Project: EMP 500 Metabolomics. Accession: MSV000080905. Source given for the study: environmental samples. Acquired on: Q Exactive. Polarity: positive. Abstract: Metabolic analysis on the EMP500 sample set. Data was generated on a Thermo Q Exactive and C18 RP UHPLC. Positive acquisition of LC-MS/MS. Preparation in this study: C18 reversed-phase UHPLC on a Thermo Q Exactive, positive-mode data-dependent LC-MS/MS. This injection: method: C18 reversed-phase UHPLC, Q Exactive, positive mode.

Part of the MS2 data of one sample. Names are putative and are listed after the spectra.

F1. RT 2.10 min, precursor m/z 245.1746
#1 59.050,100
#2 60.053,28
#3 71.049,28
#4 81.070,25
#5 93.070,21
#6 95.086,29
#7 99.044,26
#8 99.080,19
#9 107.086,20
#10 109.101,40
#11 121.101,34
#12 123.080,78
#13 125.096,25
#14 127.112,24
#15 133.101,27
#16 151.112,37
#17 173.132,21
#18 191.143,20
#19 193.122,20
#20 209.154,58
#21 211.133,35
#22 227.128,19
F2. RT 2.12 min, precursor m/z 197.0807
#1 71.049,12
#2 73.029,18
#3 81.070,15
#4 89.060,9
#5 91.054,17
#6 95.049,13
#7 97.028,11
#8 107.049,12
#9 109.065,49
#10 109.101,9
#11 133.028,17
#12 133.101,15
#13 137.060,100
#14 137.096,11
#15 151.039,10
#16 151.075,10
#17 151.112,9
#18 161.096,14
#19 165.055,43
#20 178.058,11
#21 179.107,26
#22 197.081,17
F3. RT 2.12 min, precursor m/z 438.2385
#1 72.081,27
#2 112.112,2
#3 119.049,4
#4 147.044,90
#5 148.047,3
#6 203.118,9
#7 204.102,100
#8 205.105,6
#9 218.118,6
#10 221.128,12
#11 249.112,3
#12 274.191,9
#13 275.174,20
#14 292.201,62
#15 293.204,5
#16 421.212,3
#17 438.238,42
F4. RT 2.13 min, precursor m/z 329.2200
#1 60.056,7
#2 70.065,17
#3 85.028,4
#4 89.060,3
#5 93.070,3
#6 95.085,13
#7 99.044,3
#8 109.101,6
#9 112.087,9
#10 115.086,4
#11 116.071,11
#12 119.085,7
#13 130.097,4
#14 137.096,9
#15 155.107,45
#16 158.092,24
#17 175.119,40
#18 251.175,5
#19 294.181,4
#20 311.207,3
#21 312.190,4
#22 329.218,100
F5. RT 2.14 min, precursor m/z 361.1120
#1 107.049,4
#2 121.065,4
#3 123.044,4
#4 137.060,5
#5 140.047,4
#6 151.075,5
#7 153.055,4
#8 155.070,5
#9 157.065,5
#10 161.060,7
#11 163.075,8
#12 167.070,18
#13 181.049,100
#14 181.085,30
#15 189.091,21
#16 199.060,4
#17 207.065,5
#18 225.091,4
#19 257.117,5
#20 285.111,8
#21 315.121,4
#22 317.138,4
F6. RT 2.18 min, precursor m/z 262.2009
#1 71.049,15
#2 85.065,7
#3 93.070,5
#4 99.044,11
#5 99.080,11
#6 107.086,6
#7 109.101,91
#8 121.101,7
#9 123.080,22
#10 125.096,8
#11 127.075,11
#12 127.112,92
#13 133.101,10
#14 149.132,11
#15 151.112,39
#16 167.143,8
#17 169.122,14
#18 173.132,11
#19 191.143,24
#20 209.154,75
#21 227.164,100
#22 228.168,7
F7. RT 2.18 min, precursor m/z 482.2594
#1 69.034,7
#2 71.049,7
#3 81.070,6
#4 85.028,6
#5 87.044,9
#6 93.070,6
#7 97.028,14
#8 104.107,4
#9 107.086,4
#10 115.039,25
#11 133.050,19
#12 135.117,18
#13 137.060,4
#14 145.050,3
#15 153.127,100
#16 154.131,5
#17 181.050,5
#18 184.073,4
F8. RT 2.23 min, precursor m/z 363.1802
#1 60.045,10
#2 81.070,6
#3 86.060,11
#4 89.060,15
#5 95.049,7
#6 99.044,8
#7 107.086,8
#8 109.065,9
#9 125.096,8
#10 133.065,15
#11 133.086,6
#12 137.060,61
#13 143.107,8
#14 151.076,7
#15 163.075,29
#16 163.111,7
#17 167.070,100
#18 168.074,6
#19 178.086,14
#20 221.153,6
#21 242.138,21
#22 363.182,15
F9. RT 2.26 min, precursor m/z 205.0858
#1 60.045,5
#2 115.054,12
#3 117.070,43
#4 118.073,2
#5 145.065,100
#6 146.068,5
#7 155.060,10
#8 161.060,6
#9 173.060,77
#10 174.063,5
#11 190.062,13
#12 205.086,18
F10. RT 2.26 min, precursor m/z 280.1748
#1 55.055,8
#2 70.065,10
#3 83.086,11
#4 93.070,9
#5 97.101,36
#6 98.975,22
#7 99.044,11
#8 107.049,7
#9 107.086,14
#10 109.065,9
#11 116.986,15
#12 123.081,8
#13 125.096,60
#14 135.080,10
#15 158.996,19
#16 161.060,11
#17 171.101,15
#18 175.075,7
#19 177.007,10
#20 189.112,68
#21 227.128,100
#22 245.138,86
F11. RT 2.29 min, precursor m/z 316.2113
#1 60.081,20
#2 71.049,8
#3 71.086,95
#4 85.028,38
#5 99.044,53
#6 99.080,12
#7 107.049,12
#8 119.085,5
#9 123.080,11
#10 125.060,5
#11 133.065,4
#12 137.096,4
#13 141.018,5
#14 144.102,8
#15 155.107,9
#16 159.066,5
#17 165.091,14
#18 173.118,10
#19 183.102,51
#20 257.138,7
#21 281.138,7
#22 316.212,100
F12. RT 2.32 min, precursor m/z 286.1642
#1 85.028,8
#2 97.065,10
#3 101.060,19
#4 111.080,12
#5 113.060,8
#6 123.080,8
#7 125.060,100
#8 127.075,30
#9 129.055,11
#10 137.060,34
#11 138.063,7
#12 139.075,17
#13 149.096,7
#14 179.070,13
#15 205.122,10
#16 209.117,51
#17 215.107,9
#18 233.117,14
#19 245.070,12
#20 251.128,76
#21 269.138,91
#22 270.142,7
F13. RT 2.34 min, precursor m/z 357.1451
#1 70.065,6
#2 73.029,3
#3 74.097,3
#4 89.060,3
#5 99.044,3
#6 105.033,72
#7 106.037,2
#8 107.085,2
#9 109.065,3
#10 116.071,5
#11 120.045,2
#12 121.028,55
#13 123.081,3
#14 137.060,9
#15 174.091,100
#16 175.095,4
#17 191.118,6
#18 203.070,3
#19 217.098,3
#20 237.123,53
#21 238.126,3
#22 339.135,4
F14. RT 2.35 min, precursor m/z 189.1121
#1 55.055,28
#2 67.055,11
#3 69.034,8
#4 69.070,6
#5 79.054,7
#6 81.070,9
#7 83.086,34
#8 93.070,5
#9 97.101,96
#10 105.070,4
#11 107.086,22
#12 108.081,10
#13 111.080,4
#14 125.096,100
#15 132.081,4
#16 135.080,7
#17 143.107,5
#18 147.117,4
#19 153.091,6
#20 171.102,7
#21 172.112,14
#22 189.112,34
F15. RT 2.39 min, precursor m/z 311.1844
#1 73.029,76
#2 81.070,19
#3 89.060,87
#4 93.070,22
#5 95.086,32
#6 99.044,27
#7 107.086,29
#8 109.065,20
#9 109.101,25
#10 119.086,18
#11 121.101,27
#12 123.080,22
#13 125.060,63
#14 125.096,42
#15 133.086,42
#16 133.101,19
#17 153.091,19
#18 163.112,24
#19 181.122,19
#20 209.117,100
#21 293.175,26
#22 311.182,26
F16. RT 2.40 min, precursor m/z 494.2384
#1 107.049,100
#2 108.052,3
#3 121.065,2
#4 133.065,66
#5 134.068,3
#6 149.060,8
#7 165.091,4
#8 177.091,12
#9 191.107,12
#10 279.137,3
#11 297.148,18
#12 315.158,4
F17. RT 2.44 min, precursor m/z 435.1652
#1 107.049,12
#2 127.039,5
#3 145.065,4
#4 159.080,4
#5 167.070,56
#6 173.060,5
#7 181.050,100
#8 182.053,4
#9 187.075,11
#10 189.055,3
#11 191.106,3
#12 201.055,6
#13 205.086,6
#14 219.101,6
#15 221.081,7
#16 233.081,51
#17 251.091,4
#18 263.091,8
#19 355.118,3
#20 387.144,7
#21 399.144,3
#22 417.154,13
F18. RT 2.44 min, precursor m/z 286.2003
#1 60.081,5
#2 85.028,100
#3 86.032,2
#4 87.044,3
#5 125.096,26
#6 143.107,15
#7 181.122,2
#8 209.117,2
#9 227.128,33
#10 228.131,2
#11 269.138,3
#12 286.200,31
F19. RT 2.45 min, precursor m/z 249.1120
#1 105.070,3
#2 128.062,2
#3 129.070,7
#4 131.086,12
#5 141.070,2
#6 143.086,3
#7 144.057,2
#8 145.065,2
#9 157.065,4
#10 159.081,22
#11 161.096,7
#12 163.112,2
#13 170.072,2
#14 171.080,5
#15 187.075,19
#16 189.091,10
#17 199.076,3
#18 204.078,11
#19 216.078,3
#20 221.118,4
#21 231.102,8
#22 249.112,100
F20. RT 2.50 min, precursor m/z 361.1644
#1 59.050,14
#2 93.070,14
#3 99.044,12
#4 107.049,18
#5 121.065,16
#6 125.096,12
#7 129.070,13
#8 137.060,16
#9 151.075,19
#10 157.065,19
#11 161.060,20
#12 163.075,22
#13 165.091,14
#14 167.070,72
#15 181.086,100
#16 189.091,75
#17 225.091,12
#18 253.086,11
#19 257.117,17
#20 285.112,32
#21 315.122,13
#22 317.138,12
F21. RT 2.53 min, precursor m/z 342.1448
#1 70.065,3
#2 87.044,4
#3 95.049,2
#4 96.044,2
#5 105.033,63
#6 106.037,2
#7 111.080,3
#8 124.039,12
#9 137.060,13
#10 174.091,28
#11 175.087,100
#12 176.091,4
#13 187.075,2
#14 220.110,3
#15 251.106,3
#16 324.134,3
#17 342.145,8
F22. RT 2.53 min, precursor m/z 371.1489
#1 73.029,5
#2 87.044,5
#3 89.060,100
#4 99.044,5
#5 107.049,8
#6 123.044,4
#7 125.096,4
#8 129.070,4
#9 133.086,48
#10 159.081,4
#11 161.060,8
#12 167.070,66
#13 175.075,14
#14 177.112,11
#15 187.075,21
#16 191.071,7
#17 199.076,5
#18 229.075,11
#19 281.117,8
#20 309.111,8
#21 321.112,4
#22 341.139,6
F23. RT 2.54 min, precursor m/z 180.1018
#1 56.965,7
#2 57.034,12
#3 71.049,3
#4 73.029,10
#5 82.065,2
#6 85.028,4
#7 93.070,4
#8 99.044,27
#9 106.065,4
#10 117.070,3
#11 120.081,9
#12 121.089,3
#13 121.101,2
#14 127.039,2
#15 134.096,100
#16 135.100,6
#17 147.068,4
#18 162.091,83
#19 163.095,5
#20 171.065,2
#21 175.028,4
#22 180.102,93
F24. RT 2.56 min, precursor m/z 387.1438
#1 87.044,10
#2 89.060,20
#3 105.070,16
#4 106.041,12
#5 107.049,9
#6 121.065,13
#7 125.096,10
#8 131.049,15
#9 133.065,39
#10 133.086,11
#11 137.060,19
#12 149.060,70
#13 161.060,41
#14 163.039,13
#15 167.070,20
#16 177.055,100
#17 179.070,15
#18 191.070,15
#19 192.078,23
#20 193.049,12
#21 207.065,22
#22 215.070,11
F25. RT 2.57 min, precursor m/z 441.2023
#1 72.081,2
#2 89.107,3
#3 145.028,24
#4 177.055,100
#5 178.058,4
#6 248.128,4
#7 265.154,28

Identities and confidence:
F1 (245.1746): Ion C13H25O4+, likely [M+H]+ of C13H24O4; structure open. (p = 0.95).
Peak formulas, by exact mass: 59.050 C3H7O+; 71.049 C4H7O+; 81.070 C6H9+; 93.070 C7H9+; 95.086 C7H11+; 99.044 C5H7O2+; 99.080 C6H11O+; 107.086 C8H11+; 109.101 C8H13+; 121.101 C9H13+; 123.080 C8H11O+; 125.096 C8H13O+; 127.112 C8H15O+; 133.101 C10H13+; 151.112 C10H15O+; 173.132 C13H17+; 191.143 C13H19O+; 193.122 C12H17O2+; 209.154 C13H21O2+; 211.133 C12H19O3+
F2 (197.0807): The ion is C10H13O4+.
Peak formulas, by exact mass: 71.049 C4H7O+; 73.029 C3H5O2+; 81.070 C6H9+; 89.060 C4H9O2+; 91.054 C7H7+; 95.049 C6H7O+; 97.028 C5H5O2+; 107.049 C7H7O+; 109.065 C7H9O+; 109.101 C8H13+; 133.028 C8H5O2+; 137.060 C8H9O2+; 151.039 C8H7O3+; 151.075 C9H11O2+; 165.055 C9H9O3+; 197.081 C10H13O4+ precursor
F3 (438.2385): Dicoumaroyl Spermidine, C25H31N3O4, [M+H]+, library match (level 2). SMILES O=C(C=Cc1ccc(O)cc1)NCCCCNCCCNC(=O)C=Cc1ccc(O)cc1. Compound class: Benzene and substituted derivatives.
Peak formulas, by exact mass: 72.081 C4H10N+; 119.049 C8H7O+; 147.044 C9H7O2+ coumaroyl acylium; 203.118 C12H15N2O+; 204.102 C12H14NO2+; 221.128 C12H17N2O2+; 274.191 C16H24N3O+; 275.174 C16H23N2O2+; 292.201 C16H26N3O2+; 421.212 C25H29N2O4+; 438.238 C25H32N3O4+ precursor
F4 (329.2200): Level 3: related to the [M+H]+ ion of a known compound, CCCC=CC(=O)NC(CCCNC(=N)N)C(=O)O, with +C3H6O (+58.0419 Da). Likely C15H28N4O4, observed as [M+H]+. Treat the relationship as a lead only.
Peak formulas, by exact mass: 70.065 C4H8N+; 112.087 C5H10N3+; 115.086 C5H11N2O+; 116.071 C5H10NO2+; 130.097 C5H12N3O+; 137.096 C9H13O+; 155.107 C9H15O2+; 158.092 C6H12N3O2+; 175.119 C6H15N4O2+; 251.175 C14H23N2O2+; 311.207 C15H27N4O3+; 329.218 C15H29N4O4+ precursor
F5 (361.1120): Ion C15H21O10+, likely [M+H]+ of C15H20O10; structure open.
Peak formulas, by exact mass: 107.049 C7H7O+; 121.065 C8H9O+; 137.060 C8H9O2+; 151.075 C9H11O2+; 155.070 C8H11O3+; 157.065 C11H9O+; 161.060 C10H9O2+; 163.075 C10H11O2+; 167.070 C9H11O3+; 181.049 C9H9O4+; 181.085 C10H13O3+; 189.091 C12H13O2+; 199.060 C9H11O5+; 207.065 C11H11O4+
Chance of each structure for C15H20O10 [M+H]+: COc1cc(C(=O)OCC2OC(O)C(O)C(O)C2O)cc(OC)c1O 0.29; Benzoic acid + 1O, 2MeO, O-Hex, COc1cc(C(=O)OC2OC(CO)C(O)C(O)C2O)cc(OC)c1O 0.03; syringoylglucose, COc1cc(C(=O)C(=O)C(O)C(O)C(O)C(O)CO)cc(OC)c1O 0.03; something else 0.65
F6 (262.2009): Ion C13H28NO4+, likely [M+NH4]+ of C13H24O4; structure open. (p = 0.99).
Peak formulas, by exact mass: 71.049 C4H7O+; 85.065 C5H9O+; 93.070 C7H9+; 99.044 C5H7O2+; 99.080 C6H11O+; 107.086 C8H11+; 109.101 C8H13+; 121.101 C9H13+; 123.080 C8H11O+; 125.096 C8H13O+; 127.075 C7H11O2+; 127.112 C8H15O+; 133.101 C10H13+; 149.132 C11H17+; 151.112 C10H15O+; 167.143 C11H19O+; 169.122 C10H17O2+; 173.132 C13H17+; 191.143 C13H19O+; 209.154 C13H21O2+; 227.164 C13H23O3+
Chance of each structure for C13H24O4 [M+NH4]+: CC(=O)CCC(O)C1(C)CCC(C(C)(C)O)O1 0.11; something else 0.89
F7 (482.2594): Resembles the [M+NH4]+ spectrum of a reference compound (CC(O)C=CC1C(C)CC(OC2OC(COC3OCC(O)(CO)C3O)C(O)C(O)C2O)CC1(C)C, m/z 524.3065); the precursor differs by -C3H6. Ion C21H40NO11+, neutral C21H36O11. The formula is firmer than the structure.
Peak formulas, by exact mass: 69.034 C4H5O+; 81.070 C6H9+; 85.028 C4H5O2+; 87.044 C4H7O2+; 93.070 C7H9+; 97.028 C5H5O2+; 107.086 C8H11+; 115.039 C5H7O3+; 133.050 C5H9O4+; 135.117 C10H15+; 145.050 C6H9O4+; 153.127 C10H17O+
F8 (363.1802): Ion C20H27O6+, likely [M+H]+ of C20H26O6; structure open.
Peak formulas, by exact mass: 81.070 C6H9+; 89.060 C4H9O2+; 95.049 C6H7O+; 99.044 C5H7O2+; 107.086 C8H11+; 109.065 C7H9O+; 125.096 C8H13O+; 133.065 C9H9O+; 133.086 C6H13O3+; 137.060 C8H9O2+; 143.107 C8H15O2+; 151.076 C9H11O2+; 163.075 C10H11O2+; 163.111 C11H15O+; 167.070 C9H11O3+; 221.153 C14H21O2+; 363.182 C20H27O6+ precursor
Chance of each structure for C20H26O6 [M+H]+: Secoisolariciresinol, COc1cc(CC(CO)C(CO)Cc2ccc(O)c(OC)c2)ccc1O 0.14; COc1cc(C(O)C(C)C(C)C(O)c2ccc(O)c(OC)c2)ccc1O 0.06; Ligraminol E, COc1cc(CC(CO)Oc2ccc(CCCO)cc2OC)ccc1O 0.03; something else 0.77
F9 (205.0858): The ion is C12H13O3+. (p = 1.00).
Peak formulas, by exact mass: 115.054 C9H7+; 117.070 C9H9+; 145.065 C10H9O+; 161.060 C10H9O2+; 173.060 C11H9O2+; 190.062 C11H10O3+•; 205.086 C12H13O3+ precursor
F10 (280.1748): Ion C12H26NO6+, likely [M+NH4]+ of C12H22O6; structure open.
Peak formulas, by exact mass: 55.055 C4H7+; 83.086 C6H11+; 93.070 C7H9+; 97.101 C7H13+; 99.044 C5H7O2+; 107.049 C7H7O+; 107.086 C8H11+; 109.065 C7H9O+; 123.081 C8H11O+; 125.096 C8H13O+; 135.080 C9H11O+; 171.101 C9H15O3+; 189.112 C9H17O4+; 227.128 C12H19O4+; 245.138 C12H21O5+
F11 (316.2113): [M+H]+ of CAR 9:1;O, C16H29NO5 (rule-based lipid annotation).
Peak formulas, by exact mass: 60.081 C3H10N+; 71.049 C4H7O+; 71.086 C5H11+; 85.028 C4H5O2+; 99.044 C5H7O2+; 99.080 C6H11O+; 107.049 C7H7O+; 119.085 C9H11+; 123.080 C8H11O+; 125.060 C7H9O2+; 133.065 C9H9O+; 137.096 C9H13O+; 141.018 C6H5O4+; 144.102 C7H14NO2+; 155.107 C9H15O2+; 159.066 C7H11O4+; 165.091 C10H13O2+; 173.118 C9H17O3+; 183.102 C10H15O3+; 257.138 C13H21O5+; 316.212 C16H30NO5+ precursor
F12 (286.1642): Ion C14H24NO5+, likely [M+NH4]+ of C14H20O5; structure open. (p = 0.97).
Peak formulas, by exact mass: 85.028 C4H5O2+; 97.065 C6H9O+; 101.060 C5H9O2+; 111.080 C7H11O+; 113.060 C6H9O2+; 123.080 C8H11O+; 125.060 C7H9O2+; 127.075 C7H11O2+; 129.055 C6H9O3+; 137.060 C8H9O2+; 139.075 C8H11O2+; 149.096 C10H13O+; 205.122 C13H17O2+; 209.117 C12H17O3+; 215.107 C14H15O2+; 233.117 C14H17O3+; 251.128 C14H19O4+; 269.138 C14H21O5+
Chance of each structure for C14H20O5 [M+NH4]+: CC1(C2CCC(C3(C)CCC(=O)O3)O2)CCC(=O)O1 0.47; something else 0.53
F13 (357.1451): Ion C19H21N2O5+, likely [M+H]+ of C19H20N2O5; structure open. Likely class: Benzene and substituted derivatives. (p = 0.97).
Peak formulas, by exact mass: 70.065 C4H8N+; 105.033 C7H5O+; 116.071 C5H10NO2+; 121.028 C7H5O2+; 137.060 C8H9O2+; 174.091 C11H12NO+; 191.118 C11H15N2O+; 237.123 C12H17N2O3+
Chance of each structure for C19H20N2O5 [M+H]+: O=C(NCCCC(NC(=O)c1ccc(O)cc1)C(=O)O)c1ccccc1 (in silico) 0.07; O=C(NCCCC(NC(=O)c1ccccc1)C(=O)O)c1ccc(O)cc1 (in silico) 0.05; O=C(NCCCC(NC(=O)c1ccccc1O)C(=O)O)c1ccccc1 (in silico) 0.04; something else 0.84
F14 (189.1121): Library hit: Azelaic acid; C9H16O4; [M+H]+; O=C(O)CCCCCCCC(=O)O. Compound class: Lipids and lipid-like molecules / Fatty Acyls.
Peak formulas, by exact mass: 55.055 C4H7+; 67.055 C5H7+; 69.034 C4H5O+; 69.070 C5H9+; 79.054 C6H7+; 81.070 C6H9+; 83.086 C6H11+; 93.070 C7H9+; 97.101 C7H13+; 107.086 C8H11+; 111.080 C7H11O+; 125.096 C8H13O+; 135.080 C9H11O+; 143.107 C8H15O2+; 153.091 C9H13O2+; 171.102 C9H15O3+; 189.112 C9H17O4+ precursor
F15 (311.1844): Level 4: C17H27O5+.
Peak formulas, by exact mass: 73.029 C3H5O2+; 81.070 C6H9+; 93.070 C7H9+; 95.086 C7H11+; 99.044 C5H7O2+; 107.086 C8H11+; 109.065 C7H9O+; 109.101 C8H13+; 119.086 C9H11+; 121.101 C9H13+; 123.080 C8H11O+; 125.060 C7H9O2+; 125.096 C8H13O+; 133.101 C10H13+; 153.091 C9H13O2+; 163.112 C11H15O+; 181.122 C11H17O2+; 209.117 C12H17O3+; 293.175 C17H25O4+; 311.182 C17H27O5+ precursor
F16 (494.2384): [M+NH4]+ of 1,7-bis(4-hydroxyphenyl)-5-[(2R,3R,4S,5S,6R)-3,4,5-trihydroxy-6-(hydroxymethyl)oxan-2-yl]oxyheptan-3-one (C25H32O9); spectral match. O=C(CCc1ccc(O)cc1)CC(CCc1ccc(O)cc1)OC1OC(CO)C(O)C(O)C1O No standard was run, so an isomer is possible. Class: Phenylpropanoids and polyketides > Diarylheptanoids.
Peak formulas, by exact mass: 107.049 C7H7O+; 121.065 C8H9O+; 133.065 C9H9O+; 149.060 C9H9O2+; 165.091 C10H13O2+; 177.091 C11H13O2+; 191.107 C12H15O2+; 297.148 C19H21O3+; 315.158 C19H23O4+
F17 (435.1652): Ion C22H27O9+, likely [M+H]+ of C22H26O9; structure open. Likely class: Furanoid lignans. (p = 0.98).
Peak formulas, by exact mass: 107.049 C7H7O+; 127.039 C6H7O3+; 145.065 C10H9O+; 159.080 C11H11O+; 167.070 C9H11O3+; 173.060 C11H9O2+; 181.050 C9H9O4+; 187.075 C12H11O2+; 201.055 C12H9O3+; 205.086 C12H13O3+; 219.101 C13H15O3+; 221.081 C12H13O4+; 233.081 C13H13O4+; 263.091 C14H15O5+; 387.144 C21H23O7+; 417.154 C22H25O8+
Chance of each structure for C22H26O9 [M+H]+: Ciwujiatone, COc1cc(C(=O)C2COC(c3cc(OC)c(O)c(OC)c3)C2CO)cc(OC)c1O 0.45; COc1cc(C2OCC3C2COC3(O)c2cc(OC)c(O)c(OC)c2)cc(OC)c1O (in silico) 0.03; something else 0.52
F18 (286.2003): The ion is C15H28NO4+. Likely class: Fatty Acyls.
Peak formulas, by exact mass: 60.081 C3H10N+; 85.028 C4H5O2+; 125.096 C8H13O+; 143.107 C8H15O2+; 227.128 C12H19O4+; 286.200 C15H28NO4+ precursor
F19 (249.1120): Level 3: related to the [M+H-H2O]+ ion of 1-[3-hydroxy-2-(2-hydroxypropan-2-yl)-2,3-dihydro-1-benzofuran-5-yl]ethanone, CC(=O)c1ccc2c(c1)C(O)C(C(C)(C)O)O2, with +CH2O (+30.0106 Da). That gives C14H17O4+. The link is tentative.
Peak formulas, by exact mass: 105.070 C8H9+; 129.070 C10H9+; 131.086 C10H11+; 141.070 C11H9+; 144.057 C10H8O+•; 145.065 C10H9O+; 157.065 C11H9O+; 159.081 C11H11O+; 161.096 C11H13O+; 163.112 C11H15O+; 171.080 C12H11O+; 187.075 C12H11O2+; 189.091 C12H13O2+; 199.076 C13H11O2+; 204.078 C12H12O3+•; 216.078 C13H12O3+•; 231.102 C14H15O3+; 249.112 C14H17O4+ precursor
F20 (361.1644): The ion is C20H25O6+. (p = 1.00).
Peak formulas, by exact mass: 59.050 C3H7O+; 93.070 C7H9+; 99.044 C5H7O2+; 107.049 C7H7O+; 121.065 C8H9O+; 125.096 C8H13O+; 129.070 C10H9+; 137.060 C8H9O2+; 151.075 C9H11O2+; 157.065 C11H9O+; 161.060 C10H9O2+; 163.075 C10H11O2+; 165.091 C10H13O2+; 167.070 C9H11O3+; 181.086 C10H13O3+; 189.091 C12H13O2+; 225.091 C15H13O2+; 257.117 C16H17O3+; 285.112 C17H17O4+; 315.122 C18H19O5+; 317.138 C18H21O5+
F21 (342.1448): Best ion formula, uncertain: C18H20N3O4+. (p = 0.66).
Peak formulas, by exact mass: 105.033 C7H5O+; 124.039 C6H6NO2+; 137.060 C8H9O2+; 174.091 C11H12NO+; 175.087 C10H11N2O+; 342.145 C18H20N3O4+ precursor
F22 (371.1489): The ion is C21H23O6+. (p = 0.93).
Peak formulas, by exact mass: 73.029 C3H5O2+; 87.044 C4H7O2+; 99.044 C5H7O2+; 107.049 C7H7O+; 123.044 C7H7O2+; 125.096 C8H13O+; 129.070 C10H9+; 159.081 C11H11O+; 161.060 C10H9O2+; 167.070 C9H11O3+; 175.075 C11H11O2+; 187.075 C12H11O2+; 191.071 C11H11O3+; 199.076 C13H11O2+; 281.117 C18H17O3+; 309.111 C19H17O4+; 321.112 C20H17O4+; 341.139 C20H21O5+
F23 (180.1018): Ion C10H14NO2+, likely [M+H]+ of C10H13NO2; structure open.
Peak formulas, by exact mass: 57.034 C3H5O+; 73.029 C3H5O2+; 93.070 C7H9+; 99.044 C5H7O2+; 120.081 C8H10N+; 134.096 C9H12N+; 162.091 C10H12NO+; 180.102 C10H14NO2+ precursor
F24 (387.1438): The ion is C21H23O7+.
Peak formulas, by exact mass: 87.044 C4H7O2+; 89.060 C4H9O2+; 105.070 C8H9+; 106.041 C7H6O+•; 107.049 C7H7O+; 121.065 C8H9O+; 125.096 C8H13O+; 131.049 C9H7O+; 133.065 C9H9O+; 133.086 C6H13O3+; 137.060 C8H9O2+; 149.060 C9H9O2+; 161.060 C10H9O2+; 163.039 C9H7O3+; 167.070 C9H11O3+; 177.055 C10H9O3+; 179.070 C10H11O3+; 191.070 C11H11O3+; 192.078 C11H12O3+•; 193.049 C10H9O4+; 207.065 C11H11O4+; 215.070 C13H11O3+
F25 (441.2023): Level 2: Diferuloyl putrescine | C24H28N2O6 | [M+H]+ | COc1cc(C=CC(=O)NCCCCNC(=O)C=Cc2ccc(O)c(OC)c2)ccc1O. Compound class: Benzenoids / Phenols.
Peak formulas, by exact mass: 145.028 C9H5O2+; 177.055 C10H9O3+ feruloyl acylium; 248.128 C14H18NO3+; 265.154 C14H21N2O3+
